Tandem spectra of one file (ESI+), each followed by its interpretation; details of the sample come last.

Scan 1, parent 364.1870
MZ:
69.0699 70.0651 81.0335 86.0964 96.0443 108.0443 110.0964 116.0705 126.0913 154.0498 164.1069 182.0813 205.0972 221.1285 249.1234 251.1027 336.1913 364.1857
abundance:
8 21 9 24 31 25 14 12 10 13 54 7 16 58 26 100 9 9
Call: Likely formula C18H25N3O5 ([M+H]+, ion C18H26N3O5+). tR 147 s.
Peaks: 69.0699 C5H9+; 70.0651 C4H8N+; 81.0335 C5H5O+; 86.0964 C5H12N+; 96.0443 C5H6NO+; 108.0443 C6H6NO+; 110.0964 C7H12N+; 116.0705 C5H10NO2+; 126.0913 C7H12NO+; 154.0498 C7H8NO3+; 164.1069 C10H14NO+; 182.0813 C9H12NO3+; 205.0972 C11H13N2O2+; 221.1285 C12H17N2O2+; 249.1234 C13H17N2O3+; 251.1027 C12H15N2O4+; 336.1913 C17H26N3O4+ loss of CO; 364.1857 C18H26N3O5+ (precursor)

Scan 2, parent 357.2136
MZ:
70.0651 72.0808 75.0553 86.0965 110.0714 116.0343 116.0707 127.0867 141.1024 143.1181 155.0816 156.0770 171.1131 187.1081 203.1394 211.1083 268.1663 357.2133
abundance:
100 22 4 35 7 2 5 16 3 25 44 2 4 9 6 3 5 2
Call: Likely formula C16H28N4O5 ([M+H]+, ion C16H29N4O5+). tR 148 s.
Candidates for C16H28N4O5 [M+H]+, with the chance of each: CCC(C)C(NC(=O)CNC(=O)C1CCCN1)C(=O)NC(C)C(=O)O (in silico): 0.08; CC(C)CC(NC(=O)CNC(=O)C1CCCN1)C(=O)NC(C)C(=O)O (in silico): 0.03; none of these: 0.89
Peaks: 70.0651 C4H8N+; 72.0808 C4H10N+; 86.0965 C5H12N+; 110.0714 C5H8N3+; 116.0707 C5H10NO2+; 127.0867 C6H11N2O+; 143.1181 C7H15N2O+; 155.0816 C7H11N2O2+; 187.1081 C8H15N2O3+; 203.1394 C9H19N2O3+; 268.1663 C13H22N3O3+ loss of C3H7NO2; 357.2133 C16H29N4O5+ (precursor)

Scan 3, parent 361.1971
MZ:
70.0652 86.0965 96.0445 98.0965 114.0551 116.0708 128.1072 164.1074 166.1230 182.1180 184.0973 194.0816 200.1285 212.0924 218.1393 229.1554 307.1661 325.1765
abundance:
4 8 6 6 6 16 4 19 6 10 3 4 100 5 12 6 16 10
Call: Likely formula C16H28N2O7 ([M+H]+, ion C16H29N2O7+). tR 148 s.
Peaks: 70.0652 C4H8N+; 86.0965 C5H12N+; 96.0445 C5H6NO+; 98.0965 C6H12N+; 114.0551 C5H8NO2+; 116.0708 C5H10NO2+; 164.1074 C10H14NO+; 166.1230 C10H16NO+; 182.1180 C10H16NO2+; 194.0816 C10H12NO3+; 200.1285 C10H18NO3+; 212.0924 C10H14NO4+; 218.1393 C10H20NO4+; 229.1554 C11H21N2O3+; 307.1661 C16H23N2O4+ loss of 3 H2O; 325.1765 C16H25N2O5+ loss of 2 H2O

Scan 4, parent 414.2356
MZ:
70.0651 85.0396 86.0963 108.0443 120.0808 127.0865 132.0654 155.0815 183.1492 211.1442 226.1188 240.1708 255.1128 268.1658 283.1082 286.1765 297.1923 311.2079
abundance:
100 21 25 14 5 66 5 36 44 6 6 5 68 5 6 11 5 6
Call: Likely formula C18H31N5O6 ([M+H]+, ion C18H32N5O6+). tR 149 s.
Peaks: 70.0651 C4H8N+; 85.0396 C3H5N2O+; 86.0963 C5H12N+; 108.0443 C6H6NO+; 120.0808 C8H10N+; 127.0865 C6H11N2O+; 132.0654 C5H10NO3+; 155.0815 C7H11N2O2+; 183.1492 C10H19N2O+; 211.1442 C11H19N2O2+; 226.1188 C10H16N3O3+; 240.1708 C12H22N3O2+; 255.1128 C15H15N2O2+; 268.1658 C13H22N3O3+; 286.1765 C13H24N3O4+; 297.1923 C14H25N4O3+; 311.2079 C15H27N4O3+

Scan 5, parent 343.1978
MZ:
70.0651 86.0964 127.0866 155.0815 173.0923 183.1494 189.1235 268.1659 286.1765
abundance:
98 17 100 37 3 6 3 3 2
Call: Likely formula C15H26N4O5 ([M+H]+, ion C15H27N4O5+). tR 149 s.
Peaks: 70.0651 C4H8N+; 86.0964 C5H12N+; 127.0866 C6H11N2O+; 155.0815 C7H11N2O2+; 183.1494 C10H19N2O+

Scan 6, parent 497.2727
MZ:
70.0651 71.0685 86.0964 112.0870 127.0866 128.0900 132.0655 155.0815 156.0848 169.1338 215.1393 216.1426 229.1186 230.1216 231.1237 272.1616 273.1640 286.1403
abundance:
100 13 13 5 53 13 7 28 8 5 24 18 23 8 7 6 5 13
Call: Likely formula C22H36N6O7 ([M+H]+, ion C22H37N6O7+). tR 152 s.
Peaks: 70.0651 C4H8N+; 86.0964 C5H12N+; 112.0870 C5H10N3+; 127.0866 C6H11N2O+; 132.0655 C5H10NO3+; 155.0815 C7H11N2O2+; 169.1338 C9H17N2O+; 215.1393 C10H19N2O3+; 229.1186 C10H17N2O4+; 272.1616 C12H22N3O4+; 286.1403 C12H20N3O5+

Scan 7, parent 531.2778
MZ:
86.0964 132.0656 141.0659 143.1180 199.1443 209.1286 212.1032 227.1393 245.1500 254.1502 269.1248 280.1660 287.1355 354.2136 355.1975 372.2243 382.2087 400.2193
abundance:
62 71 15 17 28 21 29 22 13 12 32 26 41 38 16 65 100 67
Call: Composition C22H39N6O9+; not identified further. This ion alone may not settle the call. tR 153 s.
Peaks: 86.0964 C5H12N+; 132.0656 C5H10NO3+; 141.0659 C6H9N2O2+; 143.1180 C7H15N2O+; 199.1443 C10H19N2O2+; 209.1286 C11H17N2O2+; 212.1032 C9H14N3O3+; 227.1393 C11H19N2O3+; 245.1500 C11H21N2O4+; 254.1502 C12H20N3O3+; 269.1248 C11H17N4O4+; 280.1660 C14H22N3O3+; 287.1355 C11H19N4O5+; 400.2193 C17H30N5O6+

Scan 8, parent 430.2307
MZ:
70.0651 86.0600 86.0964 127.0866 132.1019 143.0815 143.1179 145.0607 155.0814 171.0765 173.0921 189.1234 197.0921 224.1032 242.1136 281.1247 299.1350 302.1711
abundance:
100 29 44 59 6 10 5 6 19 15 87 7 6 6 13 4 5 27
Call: Likely formula C18H31N5O7 ([M+H]+, ion C18H32N5O7+). tR 153 s.
Peaks: 70.0651 C4H8N+; 86.0600 C4H8NO+; 86.0964 C5H12N+; 127.0866 C6H11N2O+; 132.1019 C6H14NO2+; 143.0815 C6H11N2O2+; 143.1179 C7H15N2O+; 145.0607 C5H9N2O3+; 155.0814 C7H11N2O2+; 171.0765 C7H11N2O3+; 173.0921 C7H13N2O3+; 189.1234 C8H17N2O3+; 197.0921 C9H13N2O3+; 224.1032 C10H14N3O3+; 242.1136 C10H16N3O4+; 281.1247 C12H17N4O4+; 299.1350 C12H19N4O5+; 302.1711 C13H24N3O5+

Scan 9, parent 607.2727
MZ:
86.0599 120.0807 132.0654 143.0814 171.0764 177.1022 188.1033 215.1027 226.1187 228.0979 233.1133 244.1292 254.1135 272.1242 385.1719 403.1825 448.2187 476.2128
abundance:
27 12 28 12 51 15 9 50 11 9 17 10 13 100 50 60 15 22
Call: Likely formula C27H38N6O10 ([M+H]+, ion C27H39N6O10+). tR 155 s.
Candidates for C27H38N6O10 [M+H]+, with the chance of each: CC(O)C(NC(=O)CNC(=O)C1CC(O)CN1C(=O)C(Cc1ccccc1)NC(=O)CN)C(=O)N1CC(O)CC1C(=O)O (in silico): 0.18; none of these: 0.82
Peaks: 86.0599 C4H8NO+; 120.0807 C8H10N+; 132.0654 C5H10NO3+; 143.0814 C6H11N2O2+; 171.0764 C7H11N2O3+; 177.1022 C10H13N2O+; 188.1033 C7H14N3O3+; 215.1027 C9H15N2O4+; 226.1187 C10H16N3O3+; 228.0979 C9H14N3O4+; 233.1133 C9H17N2O5+; 244.1292 C10H18N3O4+; 254.1135 C11H16N3O4+; 272.1242 C11H18N3O5+; 385.1719 C16H25N4O7+; 403.1825 C16H27N4O8+; 476.2128 C22H30N5O7+

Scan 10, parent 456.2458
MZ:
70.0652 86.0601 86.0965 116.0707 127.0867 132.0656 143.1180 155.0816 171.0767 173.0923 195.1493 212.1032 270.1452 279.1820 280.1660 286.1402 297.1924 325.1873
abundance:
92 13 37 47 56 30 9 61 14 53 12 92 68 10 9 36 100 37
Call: Likely formula C20H33N5O7 ([M+H]+, ion C20H34N5O7+). tR 155 s.
Peaks: 70.0652 C4H8N+; 86.0601 C4H8NO+; 86.0965 C5H12N+; 116.0707 C5H10NO2+; 127.0867 C6H11N2O+; 132.0656 C5H10NO3+; 143.1180 C7H15N2O+; 155.0816 C7H11N2O2+; 171.0767 C7H11N2O3+; 173.0923 C7H13N2O3+; 195.1493 C11H19N2O+; 212.1032 C9H14N3O3+; 270.1452 C12H20N3O4+; 279.1820 C14H23N4O2+; 280.1660 C14H22N3O3+; 286.1402 C12H20N3O5+; 297.1924 C14H25N4O3+; 325.1873 C15H25N4O4+

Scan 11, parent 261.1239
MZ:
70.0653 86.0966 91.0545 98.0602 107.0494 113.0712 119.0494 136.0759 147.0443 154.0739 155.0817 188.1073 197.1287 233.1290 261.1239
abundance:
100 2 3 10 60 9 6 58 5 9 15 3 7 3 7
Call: Level 2: cyclo(tyrosyl-prolyl) | C14H16N2O3 | [M+H]+ | O=C1C(Cc2ccc(O)cc2)N=C(O)C2CCCN12. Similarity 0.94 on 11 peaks. tR 156 s.
Peaks: 70.0653 C4H8N+ pyrrolinium (proline/pyrrolidine immonium); 98.0602 C5H8NO+; 107.0494 C7H7O+ hydroxybenzyl; 113.0712 C5H9N2O+; 119.0494 C8H7O+; 136.0759 C8H10NO+ tyrosine immonium; 147.0443 C9H7O2+; 155.0817 C7H11N2O2+ (*C1N=C(O)C2CCCN2C1=O); 188.1073 C12H14NO+ loss of C2H3NO2; 233.1290 C13H17N2O2+ loss of CO; 261.1239 C14H17N2O3+ (precursor)

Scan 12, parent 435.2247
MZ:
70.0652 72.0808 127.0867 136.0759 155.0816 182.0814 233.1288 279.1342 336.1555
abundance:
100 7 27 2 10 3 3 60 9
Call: Likely formula C21H30N4O6 ([M+H]+, ion C21H31N4O6+). tR 156 s.
Candidates for C21H30N4O6 [M+H]+, with the chance of each: CC(C)C(N)C(=O)NCC(=O)N1CCCC1C(=O)NC(Cc1ccc(O)cc1)C(=O)O (in silico): 0.20; none of these: 0.80
Peaks: 70.0652 C4H8N+; 72.0808 C4H10N+; 127.0867 C6H11N2O+; 155.0816 C7H11N2O2+; 279.1342 C14H19N2O4+; 336.1555 C16H22N3O5+ loss of C5H9NO

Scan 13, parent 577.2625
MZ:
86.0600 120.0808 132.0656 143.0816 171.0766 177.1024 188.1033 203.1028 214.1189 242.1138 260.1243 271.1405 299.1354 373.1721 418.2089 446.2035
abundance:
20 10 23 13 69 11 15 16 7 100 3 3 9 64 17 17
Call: Likely formula C26H36N6O9 ([M+H]+, ion C26H37N6O9+). tR 157 s.
Peaks: 86.0600 C4H8NO+; 120.0808 C8H10N+; 132.0656 C5H10NO3+; 143.0816 C6H11N2O2+; 171.0766 C7H11N2O3+; 177.1024 C10H13N2O+; 188.1033 C7H14N3O3+; 203.1028 C8H15N2O4+; 214.1189 C9H16N3O3+; 242.1138 C10H16N3O4+; 299.1354 C12H19N4O5+; 373.1721 C15H25N4O7+; 446.2035 C21H28N5O6+

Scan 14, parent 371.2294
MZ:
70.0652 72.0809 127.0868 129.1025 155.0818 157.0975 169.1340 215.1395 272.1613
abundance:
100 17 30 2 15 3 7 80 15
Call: Likely formula C17H30N4O5 ([M+H]+, ion C17H31N4O5+). Class: Polypeptides. tR 158 s.
Candidates for C17H30N4O5 [M+H]+, with the chance of each: CC(C)C(NC(=O)C1CCCN1C(=O)C(NC(=O)CN)C(C)C)C(=O)O (in silico): 0.21; none of these: 0.79
Peaks: 70.0652 C4H8N+; 72.0809 C4H10N+; 127.0868 C6H11N2O+; 155.0818 C7H11N2O2+; 169.1340 C9H17N2O+; 215.1395 C10H19N2O3+; 272.1613 C12H22N3O4+ loss of C5H9NO

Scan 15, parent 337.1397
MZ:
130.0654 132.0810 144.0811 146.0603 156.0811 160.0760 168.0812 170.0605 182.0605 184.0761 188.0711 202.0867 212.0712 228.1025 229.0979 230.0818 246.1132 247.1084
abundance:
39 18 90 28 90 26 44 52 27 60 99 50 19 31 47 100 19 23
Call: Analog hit: 1-beta-D-Glucopyranosyl-L-tryptophan | NC(Cc1cn(C2OC(CO)C(O)C(O)C2O)c2ccccc12)C(=O)O | [M+H]+ | delta -30.0106 | -CH2O. So [M+H]+ of C16H20N2O6. The scaffold is a hypothesis. tR 158 s.
Peaks: 130.0654 C9H8N+; 132.0810 C9H10N+; 144.0811 C10H10N+; 146.0603 C9H8NO+; 156.0811 C11H10N+; 160.0760 C10H10NO+; 168.0812 C12H10N+; 170.0605 C11H8NO+; 182.0605 C12H8NO+; 184.0761 C12H10NO+; 188.0711 C11H10NO2+; 202.0867 C12H12NO2+; 212.0712 C13H10NO2+; 228.1025 C14H14NO2+; 229.0979 C13H13N2O2+; 230.0818 C13H12NO3+; 246.1132 C14H16NO3+ loss of C2H5NO3

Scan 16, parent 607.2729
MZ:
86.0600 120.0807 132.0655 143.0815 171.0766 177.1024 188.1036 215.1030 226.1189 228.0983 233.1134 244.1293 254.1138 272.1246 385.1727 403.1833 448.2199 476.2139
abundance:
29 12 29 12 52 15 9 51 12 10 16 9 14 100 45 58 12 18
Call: Likely formula C27H38N6O10 ([M+H]+, ion C27H39N6O10+). Class: Carboxylic acids and derivatives. tR 159 s.
Candidates for C27H38N6O10 [M+H]+, with the chance of each: CC(O)C(NC(=O)CNC(=O)C1CC(O)CN1C(=O)C(Cc1ccccc1)NC(=O)CN)C(=O)N1CC(O)CC1C(=O)O (in silico): 0.18; none of these: 0.82
Peaks: 86.0600 C4H8NO+; 120.0807 C8H10N+; 132.0655 C5H10NO3+; 143.0815 C6H11N2O2+; 171.0766 C7H11N2O3+; 177.1024 C10H13N2O+; 188.1036 C7H14N3O3+; 215.1030 C9H15N2O4+; 226.1189 C10H16N3O3+; 228.0983 C9H14N3O4+; 233.1134 C9H17N2O5+; 244.1293 C10H18N3O4+; 254.1138 C11H16N3O4+; 272.1246 C11H18N3O5+; 385.1727 C16H25N4O7+; 403.1833 C16H27N4O8+; 448.2199 C21H30N5O6+; 476.2139 C22H30N5O7+

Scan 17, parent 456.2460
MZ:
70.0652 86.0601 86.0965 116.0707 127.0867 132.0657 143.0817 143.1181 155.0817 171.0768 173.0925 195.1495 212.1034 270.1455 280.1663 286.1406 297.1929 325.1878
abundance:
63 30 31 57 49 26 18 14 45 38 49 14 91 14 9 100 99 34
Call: Likely formula C20H33N5O7 ([M+H]+, ion C20H34N5O7+). tR 159 s.
Peaks: 70.0652 C4H8N+; 86.0601 C4H8NO+; 86.0965 C5H12N+; 116.0707 C5H10NO2+; 127.0867 C6H11N2O+; 132.0657 C5H10NO3+; 143.0817 C6H11N2O2+; 143.1181 C7H15N2O+; 155.0817 C7H11N2O2+; 171.0768 C7H11N2O3+; 173.0925 C7H13N2O3+; 195.1495 C11H19N2O+; 212.1034 C9H14N3O3+; 270.1455 C12H20N3O4+; 280.1663 C14H22N3O3+; 286.1406 C12H20N3O5+; 297.1929 C14H25N4O3+; 325.1878 C15H25N4O4+

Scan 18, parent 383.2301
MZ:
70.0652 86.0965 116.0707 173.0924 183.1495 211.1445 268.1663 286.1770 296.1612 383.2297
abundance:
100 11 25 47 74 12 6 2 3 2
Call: Likely formula C18H30N4O5 ([M+H]+, ion C18H31N4O5+). tR 159 s.
Candidates for C18H30N4O5 [M+H]+, with the chance of each: CCC(C)C(NC(=O)C1CCCN1)C(=O)NCC(=O)N1CCCC1C(=O)O (in silico): 0.07; CC(C)CC(NC(=O)C1CCCN1)C(=O)NCC(=O)N1CCCC1C(=O)O (in silico): 0.06; none of these: 0.87
Peaks: 70.0652 C4H8N+; 86.0965 C5H12N+; 116.0707 C5H10NO2+; 173.0924 C7H13N2O3+; 183.1495 C10H19N2O+; 211.1445 C11H19N2O2+; 268.1663 C13H22N3O3+; 383.2297 C18H31N4O5+ (precursor)

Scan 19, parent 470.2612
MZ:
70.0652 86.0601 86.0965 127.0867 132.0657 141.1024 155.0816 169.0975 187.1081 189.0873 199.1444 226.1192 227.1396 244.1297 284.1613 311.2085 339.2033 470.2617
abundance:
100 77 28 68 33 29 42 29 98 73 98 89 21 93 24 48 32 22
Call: Likely formula C21H35N5O7 ([M+H]+, ion C21H36N5O7+). tR 159 s.
Peaks: 70.0652 C4H8N+; 86.0601 C4H8NO+; 86.0965 C5H12N+; 127.0867 C6H11N2O+; 132.0657 C5H10NO3+; 141.1024 C7H13N2O+; 155.0816 C7H11N2O2+; 169.0975 C8H13N2O2+; 187.1081 C8H15N2O3+; 189.0873 C7H13N2O4+; 199.1444 C10H19N2O2+; 226.1192 C10H16N3O3+; 227.1396 C11H19N2O3+; 244.1297 C10H18N3O4+; 284.1613 C13H22N3O4+; 311.2085 C15H27N4O3+; 339.2033 C16H27N4O4+; 470.2617 C21H36N5O7+ (precursor)

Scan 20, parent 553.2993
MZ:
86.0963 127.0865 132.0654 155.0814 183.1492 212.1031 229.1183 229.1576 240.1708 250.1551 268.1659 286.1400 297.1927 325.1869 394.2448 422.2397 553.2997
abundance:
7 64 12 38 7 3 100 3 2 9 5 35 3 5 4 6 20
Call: Likely formula C25H40N6O8 ([M+H]+, ion C25H41N6O8+). tR 160 s.
Peaks: 86.0963 C5H12N+; 127.0865 C6H11N2O+; 132.0654 C5H10NO3+; 155.0814 C7H11N2O2+; 183.1492 C10H19N2O+; 229.1183 C10H17N2O4+; 250.1551 C13H20N3O2+; 268.1659 C13H22N3O3+; 286.1400 C12H20N3O5+; 422.2397 C20H32N5O5+; 553.2997 C25H41N6O8+ (precursor)

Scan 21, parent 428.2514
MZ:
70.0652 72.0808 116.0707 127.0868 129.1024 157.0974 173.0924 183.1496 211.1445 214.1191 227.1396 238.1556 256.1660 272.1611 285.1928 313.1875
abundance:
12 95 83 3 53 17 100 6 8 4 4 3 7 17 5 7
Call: Likely formula C19H33N5O6 ([M+H]+, ion C19H34N5O6+). tR 160 s.
Candidates for C19H33N5O6 [M+H]+, with the chance of each: CC(C)C(NC(=O)CN)C(=O)NC(C(=O)NCC(=O)N1CCCC1C(=O)O)C(C)C (in silico): 0.17; CC(C)C(N)C(=O)NCC(=O)NC(C(=O)NCC(=O)N1CCCC1C(=O)O)C(C)C (in silico): 0.05; none of these: 0.78
Peaks: 70.0652 C4H8N+; 72.0808 C4H10N+; 116.0707 C5H10NO2+; 129.1024 C6H13N2O+; 157.0974 C7H13N2O2+; 173.0924 C7H13N2O3+; 183.1496 C10H19N2O+; 211.1445 C11H19N2O2+; 256.1660 C12H22N3O3+; 272.1611 C12H22N3O4+; 285.1928 C13H25N4O3+; 313.1875 C14H25N4O4+

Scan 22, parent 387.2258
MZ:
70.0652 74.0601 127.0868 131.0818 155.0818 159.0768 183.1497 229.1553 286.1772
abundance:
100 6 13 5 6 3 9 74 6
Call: Likely formula C17H30N4O6 ([M+H]+, ion C17H31N4O6+). tR 160 s.
Candidates for C17H30N4O6 [M+H]+, with the chance of each: CCC(C)C(NC(=O)C1CCCN1C(=O)CNC(=O)C(N)C(C)O)C(=O)O (in silico): 0.08; CC(C)CC(NC(=O)C1CCCN1C(=O)CNC(=O)C(N)C(C)O)C(=O)O (in silico): 0.05; none of these: 0.87
Peaks: 70.0652 C4H8N+; 74.0601 C3H8NO+; 127.0868 C6H11N2O+; 131.0818 C5H11N2O2+; 155.0818 C7H11N2O2+; 183.1497 C10H19N2O+; 229.1553 C11H21N2O3+; 286.1772 C13H24N3O4+

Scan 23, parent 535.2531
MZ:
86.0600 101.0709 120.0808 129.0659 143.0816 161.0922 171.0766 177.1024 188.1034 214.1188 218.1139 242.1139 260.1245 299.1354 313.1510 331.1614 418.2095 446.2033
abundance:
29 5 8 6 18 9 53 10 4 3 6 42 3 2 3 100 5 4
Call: Likely formula C24H34N6O8 ([M+H]+, ion C24H35N6O8+). tR 161 s.
Candidates for C24H34N6O8 [M+H]+, with the chance of each: CC(NC(=O)C(C)NC(=O)CNC(=O)C1CC(O)CN1C(=O)C(Cc1ccccc1)NC(=O)CN)C(=O)O (in silico): 0.19; none of these: 0.81
Peaks: 86.0600 C4H8NO+; 101.0709 C4H9N2O+; 120.0808 C8H10N+; 129.0659 C5H9N2O2+; 143.0816 C6H11N2O2+; 161.0922 C6H13N2O3+; 171.0766 C7H11N2O3+; 177.1024 C10H13N2O+; 218.1139 C8H16N3O4+; 242.1139 C10H16N3O4+; 331.1614 C13H23N4O6+; 418.2095 C20H28N5O5+; 446.2033 C21H28N5O6+ loss of C3H7NO2

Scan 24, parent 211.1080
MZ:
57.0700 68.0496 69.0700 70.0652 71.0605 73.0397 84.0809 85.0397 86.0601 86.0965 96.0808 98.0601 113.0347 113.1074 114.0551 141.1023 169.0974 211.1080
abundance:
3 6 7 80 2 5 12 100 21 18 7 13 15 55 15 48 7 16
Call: Composition C10H15N2O3+; not identified further. tR 162 s.
Peaks: 68.0496 C4H6N+; 69.0700 C5H9+; 70.0652 C4H8N+; 73.0397 C2H5N2O+; 84.0809 C5H10N+; 85.0397 C3H5N2O+; 86.0601 C4H8NO+; 86.0965 C5H12N+; 96.0808 C6H10N+; 98.0601 C5H8NO+; 113.0347 C4H5N2O2+ loss of C6H10O; 113.1074 C6H13N2+ loss of C4H2O3; 114.0551 C5H8NO2+ loss of C5H7NO; 141.1023 C7H13N2O+ loss of C3H2O2; 169.0974 C8H13N2O2+ loss of C2H2O; 211.1080 C10H15N2O3+ (precursor)

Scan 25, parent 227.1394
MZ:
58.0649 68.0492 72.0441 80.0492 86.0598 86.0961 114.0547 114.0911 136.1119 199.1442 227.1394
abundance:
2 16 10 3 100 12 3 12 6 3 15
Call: Neutral formula C11H18N2O3 ([M+H]+); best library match cyclo(L-Leu-L-4-Hyp), SMILES CC(C)CC1NC(=O)C2CC(O)CN2C1=O. Isomers are not excluded. May be an in-source fragment of scan 19. tR 163 s.
Peaks: 58.0649 C3H8N+; 68.0492 C4H6N+; 72.0441 C3H6NO+; 80.0492 C5H6N+; 86.0598 C4H8NO+; 86.0961 C5H12N+; 114.0547 C5H8NO2+; 114.0911 C6H12NO+; 136.1119 C9H14N+ loss of C2H5NO3; 199.1442 C10H19N2O2+ loss of CO; 227.1394 C11H19N2O3+ (precursor)

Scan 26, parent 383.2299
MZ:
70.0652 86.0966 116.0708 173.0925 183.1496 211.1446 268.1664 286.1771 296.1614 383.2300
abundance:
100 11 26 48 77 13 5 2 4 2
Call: Likely formula C18H30N4O5 ([M+H]+, ion C18H31N4O5+). tR 163 s.
Candidates for C18H30N4O5 [M+H]+, with the chance of each: CCC(C)C(NC(=O)C1CCCN1)C(=O)NCC(=O)N1CCCC1C(=O)O (in silico): 0.07; CC(C)CC(NC(=O)C1CCCN1)C(=O)NCC(=O)N1CCCC1C(=O)O (in silico): 0.06; none of these: 0.87
Peaks: 70.0652 C4H8N+; 86.0966 C5H12N+; 116.0708 C5H10NO2+; 173.0925 C7H13N2O3+; 183.1496 C10H19N2O+; 211.1446 C11H19N2O2+; 268.1664 C13H22N3O3+; 383.2300 C18H31N4O5+ (precursor)

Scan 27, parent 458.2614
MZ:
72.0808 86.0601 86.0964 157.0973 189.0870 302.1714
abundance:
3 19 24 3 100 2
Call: Composition C20H36N5O7+; not identified further. tR 163 s.
Peaks: 86.0601 C4H8NO+; 86.0964 C5H12N+; 189.0870 C7H13N2O4+

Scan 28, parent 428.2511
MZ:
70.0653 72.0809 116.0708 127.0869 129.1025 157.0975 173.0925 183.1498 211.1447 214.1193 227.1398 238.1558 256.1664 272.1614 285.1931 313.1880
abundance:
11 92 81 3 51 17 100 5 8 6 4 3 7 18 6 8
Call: Likely formula C19H33N5O6 ([M+H]+, ion C19H34N5O6+). tR 164 s.
Candidates for C19H33N5O6 [M+H]+, with the chance of each: CC(C)C(NC(=O)CN)C(=O)NC(C(=O)NCC(=O)N1CCCC1C(=O)O)C(C)C (in silico): 0.17; CC(C)C(N)C(=O)NCC(=O)NC(C(=O)NCC(=O)N1CCCC1C(=O)O)C(C)C (in silico): 0.05; none of these: 0.78
Peaks: 70.0653 C4H8N+; 72.0809 C4H10N+; 116.0708 C5H10NO2+; 129.1025 C6H13N2O+; 157.0975 C7H13N2O2+; 173.0925 C7H13N2O3+; 183.1498 C10H19N2O+; 211.1447 C11H19N2O2+; 214.1193 C9H16N3O3+; 256.1664 C12H22N3O3+; 272.1614 C12H22N3O4+; 285.1931 C13H25N4O3+; 313.1880 C14H25N4O4+

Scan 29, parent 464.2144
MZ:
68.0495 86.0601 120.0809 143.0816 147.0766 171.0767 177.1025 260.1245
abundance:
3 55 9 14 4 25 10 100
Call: Likely formula C21H29N5O7 ([M+H]+, ion C21H30N5O7+). tR 164 s.
Candidates for C21H29N5O7 [M+H]+, with the chance of each: CC(NC(=O)CNC(=O)C1CC(O)CN1C(=O)C(Cc1ccccc1)NC(=O)CN)C(=O)O (in silico): 0.22; none of these: 0.78
Peaks: 86.0601 C4H8NO+; 120.0809 C8H10N+; 143.0816 C6H11N2O2+; 171.0767 C7H11N2O3+; 177.1025 C10H13N2O+; 260.1245 C10H18N3O5+

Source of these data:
Source: Burkholderia
MS platform: Orbitrap ID-X
Preparation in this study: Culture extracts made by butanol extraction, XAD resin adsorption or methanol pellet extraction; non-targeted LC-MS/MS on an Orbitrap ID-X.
Medium: 2S4G
Extract: butanol
Method: Orbitrap ID-X LC-MS/MS
Data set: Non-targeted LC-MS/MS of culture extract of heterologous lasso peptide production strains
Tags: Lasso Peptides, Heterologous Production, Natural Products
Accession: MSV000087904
